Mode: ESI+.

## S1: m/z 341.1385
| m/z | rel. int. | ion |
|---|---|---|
| 105.0698 | 14 | C8H9+ |
| 115.0543 | 5 | C9H7+ |
| 119.0490 | 5 | C8H7O+ |
| 122.0362 | 4 |  |
| 129.0698 | 5 | C10H9+ |
| 131.0491 | 9 | C9H7O+ |
| 133.0648 | 25 | C9H9O+ |
| 137.0598 | 100 | C8H9O2+ |
| 147.0441 | 7 | C9H7O2+ (C11H14O3 lost) |
| 147.0805 | 7 | C10H11O+ (C10H10O4 lost) |
| 159.0803 | 9 | C11H11O+ (C9H10O4 lost) |
| 161.0598 | 39 | C10H9O2+ (C10H12O3 lost) |
| 172.0521 | 12 | C11H8O2+• |
| 175.0755 | 50 | C11H11O2+ (C9H10O3 lost) |
| 187.0755 | 47 | C12H11O2+ (C8H10O3 lost) |
| 189.0910 | 5 | C12H13O2+ (C8H8O3 lost) |
| 191.0856 | 10 | C15H11+ (C5H10O5 lost) |
| 199.0757 | 7 | C13H11O2+ (C7H10O3 lost) |
| 203.0856 | 6 | C16H11+ (C4H10O5 lost) |
| 219.0806 | 29 | C16H11O+ (C4H10O4 lost) |
| 220.0884 | 4 |  |
| 231.0806 | 14 | C17H11O+ (C3H10O4 lost) |
| 236.0832 | 6 |  |
| 247.0755 | 13 | C17H11O2+ (C3H10O3 lost) |
| 248.0834 | 7 |  |
| 251.1069 | 47 |  |
| 259.0756 | 10 |  |
| 263.1071 | 10 |  |
| 264.0784 | 6 |  |
| 265.0853 | 4 | C17H13O3+ (C3H8O2 lost) |
| 276.0787 | 6 |  |
| 279.1018 | 13 |  |
| 280.1094 | 4 |  |
| 291.1017 | 10 |  |
| 296.1045 | 7 |  |
| 311.1281 | 4 |  |
Annotation?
The ion is C20H21O5+. (p = 1.00). tR 8.4 min.
Ranked candidates for C20H22O6 [M+H-H2O]+: Dehydrodiconiferyl alcohol, COc1cc(C2Oc3c(OC)cc(C=CCO)cc3C2CO)ccc1O, p=0.09; COc1cc(C2Oc3cc(C=CCO)cc(OC)c3C2CO)ccc1O, p=0.03; none of these, p=0.88

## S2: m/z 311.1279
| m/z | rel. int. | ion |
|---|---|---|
| 105.0697 | 13 | C8H9+ |
| 107.0491 | 7 | C7H7O+ |
| 129.0696 | 5 | C10H9+ (C9H10O4 lost) |
| 133.0283 | 28 | C8H5O2+ (C11H14O2 lost) |
| 133.0648 | 17 | C9H9O+ (C10H10O3 lost) |
| 137.0597 | 58 | C8H9O2+ (C11H10O2 lost) |
| 149.0597 | 5 | C9H9O2+ (C10H10O2 lost) |
| 155.0491 | 7 | C11H7O+ (C8H12O3 lost) |
| 159.0803 | 12 | C11H11O+ (C8H8O3 lost) |
| 161.0597 | 13 | C10H9O2+ (C9H10O2 lost) |
| 187.0754 | 19 | C12H11O2+ (C7H8O2 lost) |
| 190.0781 | 6 |  |
| 191.0856 | 52 | C15H11+ (C4H8O4 lost) |
| 208.0885 | 5 |  |
| 218.0728 | 14 | C16H10O+• |
| 219.0805 | 100 | C16H11O+ (C3H8O3 lost) |
| 220.0880 | 9 |  |
| 233.0968 | 3 |  |
| 235.0756 | 6 |  |
| 236.0833 | 22 | C16H12O2+• |
| 246.0681 | 5 |  |
| 247.0754 | 29 | C17H11O2+ (C2H8O2 lost) |
| 248.0831 | 5 |  |
| 250.0979 | 3 |  |
| 251.1068 | 99 |  |
| 251.1373 | 4 |  |
| 253.0856 | 6 | C16H13O3+ (C3H6O lost) |
| 261.0902 | 5 | C18H13O2+ (CH6O2 lost) |
| 263.0698 | 3 |  |
| 264.0784 | 20 |  |
| 265.0862 | 7 |  |
| 279.1018 | 19 |  |
| 280.1098 | 5 |  |
| 281.0811 | 21 |  |
| 296.1046 | 15 |  |
| 311.1274 | 7 | C19H19O4+ precursor |
Best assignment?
The ion is C19H19O4+. (p = 1.00). tR 8.4 min.

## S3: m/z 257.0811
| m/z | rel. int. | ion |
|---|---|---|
| 80.9835 | 4 |  |
| 92.9050 | 4 |  |
| 133.8242 | 4 |  |
| 136.8837 | 4 |  |
| 137.0229 | 16 | C7H5O3+ (C8H8O lost) |
| 147.0442 | 6 | C9H7O2+ (C6H6O2 lost) |
| 157.0646 | 7 | C11H9O+ (C4H4O3 lost) |
| 213.0540 | 15 | C13H9O3+ (C2H4O lost) |
| 229.0856 | 8 | C14H13O3+ (CO lost) |
| 239.0700 | 100 | C15H11O3+ (H2O lost) |
| 257.0809 | 28 | C15H13O4+ precursor |
Annotation?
The ion is C15H13O4+. (p = 1.00). tR 8.4 min.

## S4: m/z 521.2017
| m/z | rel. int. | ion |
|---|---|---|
| 103.0539 | 12 | C8H7+ |
| 131.0487 | 100 | C9H7O+ |
| 137.0590 | 4 | C8H9O2+ |
| 147.0432 | 5 | C9H7O2+ |
| 161.0595 | 7 | C10H9O2+ |
| 163.0751 | 23 | C10H11O2+ |
| 179.0701 | 4 |  |
| 197.2521 | 2 |  |
| 445.9626 | 2 |  |
What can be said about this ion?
The ion is C26H33O11+. (p = 1.00). tR 8.5 min.

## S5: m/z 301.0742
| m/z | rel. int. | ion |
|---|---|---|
| 85.0101 | 3 |  |
| 86.0964 | 3 |  |
| 86.9895 | 3 |  |
| 89.0052 | 5 | C3H5OS+ |
| 93.0699 | 2 |  |
| 103.0208 | 10 | C4H7OS+ (C9H10O5 lost) |
| 104.9999 | 4 | C3H5O2S+ (C10H12O4 lost) |
| 119.0485 | 6 | C8H7O+ (C5H10O5S lost) |
| 125.0595 | 4 | C7H9O2+ (C6H8O4S lost) |
| 131.0159 | 4 |  |
| 143.0483 | 5 | C10H7O+ (C3H10O5S lost) |
| 147.0438 | 12 | C9H7O2+ (C4H10O4S lost) |
| 149.0268 | 5 | C5H9O3S+ (C8H8O3 lost) |
| 149.0590 | 3 |  |
| 151.0386 | 63 | C8H7O3+ (C5H10O3S lost) |
| 155.0157 | 40 | C7H7O2S+ (C6H10O4 lost) |
| 169.0314 | 64 | C8H9O2S+ (C5H8O4 lost) |
| 175.0753 | 7 | C11H11O2+ (C2H6O4S lost) |
| 179.0699 | 23 | C10H11O3+ (C3H6O3S lost) |
| 209.0628 | 5 | C11H13O2S+ (C2H4O4 lost) |
| 211.0421 | 100 | C10H11O3S+ (C3H6O3 lost) |
| 211.0657 | 3 |  |
| 283.0613 | 4 |  |
| 286.0453 | 2 |  |
What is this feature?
The ion is C13H17O6S+. (p = 0.99). tR 8.5 min.

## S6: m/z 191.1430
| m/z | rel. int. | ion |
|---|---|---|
| 81.0695 | 26 | C6H9+ (C7H10O lost) |
| 83.0488 | 10 | C5H7O+ (C8H12 lost) |
| 91.0538 | 40 | C7H7+ (C6H12O lost) |
| 93.0695 | 55 | C7H9+ (C6H10O lost) |
| 95.0488 | 17 | C6H7O+ (C7H12 lost) |
| 95.0852 | 36 | C7H11+ (C6H8O lost) |
| 97.0645 | 12 | C6H9O+ (C7H10 lost) |
| 103.0539 | 13 | C8H7+ (C5H12O lost) |
| 105.0695 | 64 | C8H9+ (C5H10O lost) |
| 107.0488 | 30 | C7H7O+ (C6H12 lost) |
| 107.0852 | 100 | C8H11+ (C5H8O lost) |
| 109.0644 | 37 | C7H9O+ (C6H10 lost) |
| 109.1008 | 10 | C8H13+ (C5H6O lost) |
| 111.0801 | 8 | C7H11O+ (C6H8 lost) |
| 117.0696 | 12 | C9H9+ (C4H10O lost) |
| 119.0852 | 38 | C9H11+ (C4H8O lost) |
| 121.0645 | 72 | C8H9O+ (C5H10 lost) |
| 121.1009 | 91 | C9H13+ (C4H6O lost) |
| 123.0802 | 38 | C8H11O+ (C5H8 lost) |
| 129.0695 | 12 | C10H9+ (C3H10O lost) |
| 130.0774 | 6 |  |
| 131.0853 | 63 | C10H11+ (C3H8O lost) |
| 133.1009 | 43 | C10H13+ (C3H6O lost) |
| 135.0802 | 42 | C9H11O+ (C4H8 lost) |
| 135.1165 | 10 | C10H15+ (C3H4O lost) |
| 143.0853 | 22 | C11H11+ (C2H8O lost) |
| 144.0932 | 10 | C11H12+• |
| 145.1010 | 34 | C11H13+ (C2H6O lost) |
| 147.1167 | 29 | C11H15+ (C2H4O lost) |
| 149.0960 | 48 | C10H13O+ (C3H6 lost) |
| 149.1324 | 15 | C11H17+ (C2H2O lost) |
| 158.1089 | 26 | C12H14+• |
| 163.1116 | 6 | C11H15O+ (C2H4 lost) |
| 163.1480 | 9 | C12H19+ (CO lost) |
| 173.1325 | 30 | C13H17+ (H2O lost) |
| 191.1430 | 25 | C13H19O+ precursor |
What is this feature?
The ion is C13H19O+. (p = 1.00). tR 8.6 min.

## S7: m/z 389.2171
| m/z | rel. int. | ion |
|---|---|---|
| 81.0698 | 8 | C6H9+ |
| 83.0490 | 4 | C5H7O+ |
| 85.0647 | 6 | C5H9O+ |
| 93.0698 | 11 | C7H9+ |
| 95.0854 | 19 | C7H11+ |
| 97.0648 | 4 | C6H9O+ |
| 99.0803 | 16 | C6H11O+ |
| 105.0698 | 6 | C8H9+ |
| 107.0490 | 6 | C7H7O+ |
| 107.0854 | 41 | C8H11+ |
| 109.0647 | 10 | C7H9O+ |
| 109.1011 | 14 | C8H13+ |
| 111.0803 | 5 | C7H11O+ |
| 119.0854 | 6 | C9H11+ |
| 121.0647 | 20 | C8H9O+ |
| 121.1011 | 39 | C9H13+ |
| 123.0803 | 22 | C8H11O+ |
| 123.1167 | 5 | C9H15+ |
| 125.0960 | 10 | C8H13O+ |
| 131.0854 | 15 | C10H11+ |
| 133.1011 | 26 | C10H13+ |
| 135.0804 | 24 | C9H11O+ |
| 135.1168 | 8 | C10H15+ |
| 137.0961 | 11 | C9H13O+ |
| 139.1117 | 6 | C9H15O+ |
| 145.1013 | 5 | C11H13+ |
| 147.1168 | 13 | C11H15+ |
| 149.0961 | 100 | C10H13O+ |
| 149.1324 | 35 | C11H17+ |
| 151.1117 | 41 | C10H15O+ |
| 153.0910 | 14 | C9H13O2+ |
| 163.1119 | 7 | C11H15O+ |
| 163.1481 | 45 | C12H19+ |
| 173.1325 | 51 | C13H17+ |
| 191.1430 | 69 | C13H19O+ (C6H14O7 lost) |
| 209.1536 | 38 | C13H21O2+ (C6H12O6 lost) |
Best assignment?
Ion C19H33O8+, likely [M+H]+ of C19H32O8; structure open. Likely class: Fatty Acyls. (p = 0.97). tR 8.6 min.

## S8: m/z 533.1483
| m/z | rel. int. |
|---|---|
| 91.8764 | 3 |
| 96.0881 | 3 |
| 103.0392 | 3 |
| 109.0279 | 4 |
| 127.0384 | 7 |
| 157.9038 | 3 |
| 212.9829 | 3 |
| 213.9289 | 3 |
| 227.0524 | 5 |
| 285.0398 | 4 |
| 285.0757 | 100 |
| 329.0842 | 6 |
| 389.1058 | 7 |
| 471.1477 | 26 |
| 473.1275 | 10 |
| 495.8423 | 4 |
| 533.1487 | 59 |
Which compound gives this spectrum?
Not annotated. tR 8.6 min.

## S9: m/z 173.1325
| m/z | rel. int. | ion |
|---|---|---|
| 81.0698 | 3 |  |
| 91.0541 | 24 | C7H7+ (C6H10 lost) |
| 93.0697 | 2 |  |
| 105.0698 | 21 | C8H9+ (C5H8 lost) |
| 115.0542 | 4 | C9H7+ (C4H10 lost) |
| 116.0620 | 9 |  |
| 117.0698 | 12 | C9H9+ (C4H8 lost) |
| 119.0854 | 22 | C9H11+ (C4H6 lost) |
| 128.0621 | 5 |  |
| 129.0698 | 30 | C10H9+ (C3H8 lost) |
| 130.0777 | 8 |  |
| 131.0855 | 100 | C10H11+ (C3H6 lost) |
| 133.1012 | 5 | C10H13+ (C3H4 lost) |
| 142.0780 | 2 |  |
| 143.0855 | 58 | C11H11+ (C2H6 lost) |
| 144.0934 | 18 | C11H12+• |
| 145.1012 | 37 | C11H13+ (C2H4 lost) |
| 156.0934 | 5 |  |
| 157.1016 | 3 |  |
| 158.1090 | 43 | C12H14+• |
| 171.1166 | 2 |  |
| 173.1326 | 20 | C13H17+ precursor |
What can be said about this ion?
The ion is C13H17+. (p = 1.00). tR 8.6 min.

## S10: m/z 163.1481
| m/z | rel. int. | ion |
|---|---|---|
| 81.0695 | 17 | C6H9+ (C6H10 lost) |
| 83.0851 | 3 |  |
| 91.0538 | 25 | C7H7+ (C5H12 lost) |
| 93.0695 | 40 | C7H9+ (C5H10 lost) |
| 95.0487 | 7 |  |
| 95.0851 | 21 | C7H11+ (C5H8 lost) |
| 103.0539 | 2 |  |
| 105.0694 | 18 | C8H9+ (C4H10 lost) |
| 107.0851 | 100 | C8H11+ (C4H8 lost) |
| 109.0643 | 10 |  |
| 119.0599 | 3 |  |
| 119.0851 | 6 | C9H11+ (C3H8 lost) |
| 121.1007 | 25 | C9H13+ (C3H6 lost) |
| 123.0800 | 2 |  |
| 135.1164 | 8 | C10H15+ (C2H4 lost) |
| 163.1477 | 5 | C12H19+ precursor |
What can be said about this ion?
The ion is C12H19+. (p = 1.00). tR 8.6 min.

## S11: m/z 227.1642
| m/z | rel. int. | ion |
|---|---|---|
| 81.0700 | 26 | C6H9+ (C7H14O3 lost) |
| 83.0492 | 14 | C5H7O+ (C8H16O2 lost) |
| 83.0856 | 9 | C6H11+ (C7H12O3 lost) |
| 85.0649 | 10 | C5H9O+ (C8H14O2 lost) |
| 91.0543 | 17 | C7H7+ (C6H16O3 lost) |
| 93.0700 | 49 | C7H9+ (C6H14O3 lost) |
| 95.0493 | 10 | C6H7O+ (C7H16O2 lost) |
| 95.0856 | 30 | C7H11+ (C6H12O3 lost) |
| 97.0648 | 11 | C6H9O+ (C7H14O2 lost) |
| 99.0805 | 16 | C6H11O+ (C7H12O2 lost) |
| 105.0700 | 29 | C8H9+ (C5H14O3 lost) |
| 107.0493 | 13 | C7H7O+ (C6H16O2 lost) |
| 107.0856 | 99 | C8H11+ (C5H12O3 lost) |
| 109.0650 | 34 | C7H9O+ (C6H14O2 lost) |
| 109.1014 | 36 | C8H13+ (C5H10O3 lost) |
| 111.0806 | 14 | C7H11O+ (C6H12O2 lost) |
| 119.0857 | 18 | C9H11+ (C4H12O3 lost) |
| 121.0650 | 25 | C8H9O+ (C5H14O2 lost) |
| 121.1014 | 72 | C9H13+ (C4H10O3 lost) |
| 123.0807 | 40 | C8H11O+ (C5H12O2 lost) |
| 123.1172 | 13 | C9H15+ (C4H8O3 lost) |
| 125.0964 | 16 | C8H13O+ (C5H10O2 lost) |
| 131.0858 | 35 | C10H11+ (C3H12O3 lost) |
| 133.1015 | 43 | C10H13+ (C3H10O3 lost) |
| 135.0808 | 28 |  |
| 135.1175 | 9 |  |
| 137.0965 | 16 | C9H13O+ (C4H10O2 lost) |
| 145.1016 | 14 | C11H13+ (C2H10O3 lost) |
| 147.1172 | 14 | C11H15+ (C2H8O3 lost) |
| 149.0965 | 100 | C10H13O+ (C3H10O2 lost) |
| 149.1330 | 25 |  |
| 151.1122 | 54 | C10H15O+ (C3H8O2 lost) |
| 153.0912 | 8 | C9H13O2+ (C4H10O lost) |
| 158.1098 | 8 |  |
| 163.1488 | 10 |  |
| 173.1332 | 21 |  |
Identity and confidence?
Ion C13H23O3+, likely [M+H]+ of C13H22O3; structure open. (p = 0.98). tR 8.6 min.

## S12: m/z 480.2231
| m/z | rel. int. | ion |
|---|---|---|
| 93.0331 | 11 | C6H5O+ |
| 106.0409 | 7 |  |
| 121.0644 | 17 | C8H9O+ |
| 125.0593 | 10 | C7H9O2+ |
| 149.0594 | 74 | C9H9O2+ |
| 151.0750 | 5 | C9H11O2+ |
| 153.0907 | 27 | C9H13O2+ |
| 163.0389 | 4 |  |
| 163.0750 | 3 |  |
| 167.0700 | 5 | C9H11O3+ |
| 177.0544 | 80 | C10H9O3+ |
| 181.0856 | 64 | C10H13O3+ |
| 191.0700 | 7 | C11H11O3+ |
| 209.0806 | 100 | C11H13O4+ |
| 210.0883 | 4 |  |
| 369.1336 | 2 |  |
Best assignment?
Ion C24H34NO9+, likely [M+NH4]+ of C24H30O9; structure open. (p = 0.97). tR 8.6 min.

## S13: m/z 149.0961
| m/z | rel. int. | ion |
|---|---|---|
| 81.0694 | 8 | C6H9+ (C4H4O lost) |
| 91.0538 | 76 | C7H7+ (C3H6O lost) |
| 93.0695 | 61 | C7H9+ (C3H4O lost) |
| 95.0487 | 39 | C6H7O+ (C4H6 lost) |
| 103.0538 | 15 | C8H7+ (C2H6O lost) |
| 103.0605 | 3 |  |
| 105.0442 | 11 |  |
| 105.0694 | 68 | C8H9+ (C2H4O lost) |
| 106.0773 | 9 |  |
| 107.0487 | 100 | C7H7O+ (C3H6 lost) |
| 107.0851 | 24 | C8H11+ (C2H2O lost) |
| 109.0643 | 6 | C7H9O+ (C3H4 lost) |
| 115.0537 | 8 | C9H7+ (CH6O lost) |
| 116.0615 | 12 | C9H8+• |
| 119.0851 | 14 | C9H11+ (CH2O lost) |
| 119.0934 | 3 |  |
| 121.0644 | 7 | C8H9O+ (C2H4 lost) |
| 121.1007 | 36 | C9H13+ (CO lost) |
| 123.0800 | 7 | C8H11O+ (C2H2 lost) |
| 129.0692 | 4 |  |
| 131.0846 | 4 | C10H11+ (H2O lost) |
| 133.0756 | 4 |  |
| 149.0958 | 67 | C10H13O+ precursor |
Which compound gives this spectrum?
The ion is C10H13O+. (p = 1.00). tR 8.7 min.

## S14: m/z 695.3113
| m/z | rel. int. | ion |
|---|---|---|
| 81.0332 | 3 |  |
| 85.0284 | 16 | C4H5O2+ |
| 95.0855 | 3 |  |
| 97.0284 | 9 | C5H5O2+ |
| 99.0440 | 9 | C5H7O2+ |
| 99.0805 | 5 | C6H11O+ |
| 103.0390 | 19 | C4H7O3+ |
| 107.0856 | 7 | C8H11+ |
| 109.0284 | 22 | C6H5O2+ |
| 121.0648 | 7 | C8H9O+ |
| 121.1012 | 9 | C9H13+ |
| 123.0807 | 7 | C8H11O+ |
| 127.0390 | 100 | C6H7O3+ |
| 133.1013 | 5 | C10H13+ |
| 135.0808 | 6 | C9H11O+ |
| 145.0497 | 31 | C6H9O4+ |
| 147.1174 | 4 |  |
| 149.0963 | 32 | C10H13O+ |
| 149.1327 | 10 | C11H17+ |
| 151.1119 | 8 | C10H15O+ |
| 153.0910 | 5 | C9H13O2+ |
| 163.0605 | 4 |  |
| 163.1482 | 22 | C12H19+ |
| 169.0499 | 8 | C8H9O4+ |
| 173.1328 | 20 | C13H17+ |
| 187.0603 | 22 | C8H11O5+ |
| 191.1432 | 48 | C13H19O+ |
| 205.0718 | 5 |  |
| 209.1539 | 47 | C13H21O2+ |
| 229.0714 | 6 |  |
| 235.0611 | 5 |  |
| 253.0708 | 9 | C12H13O6+ |
| 271.0818 | 24 |  |
| 289.0925 | 4 |  |
| 397.1118 | 4 |  |
| 415.1242 | 11 |  |
What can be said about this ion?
Ion C31H51O17+, likely [M+H]+ of C31H50O17; structure open. Likely class: Saccharolipids. (p = 0.95). tR 8.7 min.

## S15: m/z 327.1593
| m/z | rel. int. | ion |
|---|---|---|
| 81.0323 | 2 |  |
| 81.0696 | 3 |  |
| 103.0537 | 6 | C8H7+ |
| 105.0696 | 5 | C8H9+ |
| 109.0636 | 4 |  |
| 131.0487 | 23 | C9H7O+ (C11H16O3 lost) |
| 133.0644 | 28 | C9H9O+ (C11H14O3 lost) |
| 135.0799 | 16 | C9H11O+ (C11H12O3 lost) |
| 137.0593 | 100 | C8H9O2+ (C12H14O2 lost) |
| 145.0641 | 7 | C10H9O+ (C10H14O3 lost) |
| 151.0750 | 10 | C9H11O2+ (C11H12O2 lost) |
| 157.0644 | 4 |  |
| 163.0750 | 53 | C10H11O2+ (C10H12O2 lost) |
| 171.0797 | 4 |  |
| 175.0757 | 4 |  |
| 187.0749 | 3 |  |
| 235.1101 | 6 | C17H15O+ (C3H8O3 lost) |
| 245.0969 | 3 |  |
| 263.1070 | 4 |  |
Best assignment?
The ion is C20H23O4+. (p = 1.00). tR 8.7 min.
Ranked candidates: Secoisolariciresinol, COc1cc(CC(CO)C(CO)Cc2ccc(O)c(OC)c2)ccc1O as [M+H-2H2O]+, p=0.30; COc1ccc2c(c1)CC(C1COc3ccc(OC)cc3C1)CO2 as [M+H]+, p=0.03; none of these, p=0.67

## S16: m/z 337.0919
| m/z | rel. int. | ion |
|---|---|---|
| 85.0281 | 19 | C4H5O2+ |
| 101.0231 | 10 | C4H5O3+ |
| 103.0387 | 6 | C4H7O3+ |
| 105.0331 | 100 | C7H5O+ |
| 123.0435 | 12 | C7H7O2+ |
| 243.2701 | 5 |  |
| 316.7226 | 4 |  |
| 318.9926 | 5 |  |
Which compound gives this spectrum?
Best ion formula, uncertain: C16H17O8+. (p = 0.85). tR 8.7 min.

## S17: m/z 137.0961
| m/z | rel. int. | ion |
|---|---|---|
| 81.0331 | 3 |  |
| 81.0695 | 18 | C6H9+ (C3H4O lost) |
| 83.0487 | 2 |  |
| 91.0538 | 40 | C7H7+ (C2H6O lost) |
| 93.0695 | 6 | C7H9+ (C2H4O lost) |
| 94.0409 | 12 | C6H6O+• |
| 94.0773 | 3 |  |
| 95.0487 | 20 | C6H7O+ (C3H6 lost) |
| 95.0851 | 3 |  |
| 103.0539 | 4 |  |
| 104.0617 | 4 |  |
| 105.0444 | 3 |  |
| 107.0487 | 62 | C7H7O+ (C2H6 lost) |
| 107.0852 | 3 |  |
| 108.0566 | 5 |  |
| 109.0644 | 29 | C7H9O+ (C2H4 lost) |
| 109.1008 | 16 | C8H13+ (CO lost) |
| 117.0695 | 5 |  |
| 119.0600 | 3 |  |
| 119.0851 | 10 | C9H11+ (H2O lost) |
| 121.0644 | 13 | C8H9O+ (CH4 lost) |
| 122.0358 | 4 |  |
| 122.0722 | 100 | C8H10O+• |
| 135.0800 | 4 |  |
| 137.0957 | 17 | C9H13O+ precursor |
Best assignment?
The ion is C9H13O+. (p = 1.00). tR 8.8 min.

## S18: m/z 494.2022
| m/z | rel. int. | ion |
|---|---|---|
| 91.0539 | 2 |  |
| 93.0331 | 3 |  |
| 121.0644 | 4 | C8H9O+ |
| 125.0593 | 3 |  |
| 149.0593 | 16 | C9H9O2+ |
| 153.0906 | 5 | C9H13O2+ |
| 163.0388 | 8 | C9H7O3+ |
| 167.0700 | 7 | C9H11O3+ |
| 177.0546 | 24 | C10H9O3+ |
| 179.0699 | 3 |  |
| 180.0416 | 3 |  |
| 180.0773 | 2 |  |
| 181.0856 | 15 | C10H13O3+ |
| 182.0937 | 8 |  |
| 191.0699 | 6 | C11H11O3+ |
| 192.0779 | 12 | C11H12O3+• |
| 195.0652 | 7 | C10H11O4+ |
| 209.0807 | 27 | C11H13O4+ |
| 210.0887 | 11 | C11H14O4+• |
| 223.0602 | 100 | C11H11O5+ |
| 383.1155 | 2 |  |
Best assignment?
Ion C24H32NO10+, likely [M+NH4]+ of C24H28O10; structure open. (p = 0.99). tR 8.8 min.
Ranked candidates for C24H28O10 [M+NH4]+: COc1cc(C(=O)C(COC(C)=O)Oc2c(OC)cc(C)cc2OC)cc(OC)c1OC(C)=O, p=0.08; COc1cc(C(OC(C)=O)C(C)Oc2c(OC)cc(C=CC(=O)O)cc2OC)cc(OC)c1O (in silico), p=0.04; none of these, p=0.88

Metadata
Sample origin: Sorghum bicolor
Instrument: Orbitrap Fusion
Study design: Sorghum root metabolomics in response to colonization by arbuscular mycorrhizal fungi. Two sorghum accessions were inoculated with different mycorrhizal species or a mixture, and compared with non-inoculated roots.
Strain: accession PI29
Method: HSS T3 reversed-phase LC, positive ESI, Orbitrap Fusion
Material: root
Title: Sorghum Root Metabolomics
Keywords: Sorghum, root, plant
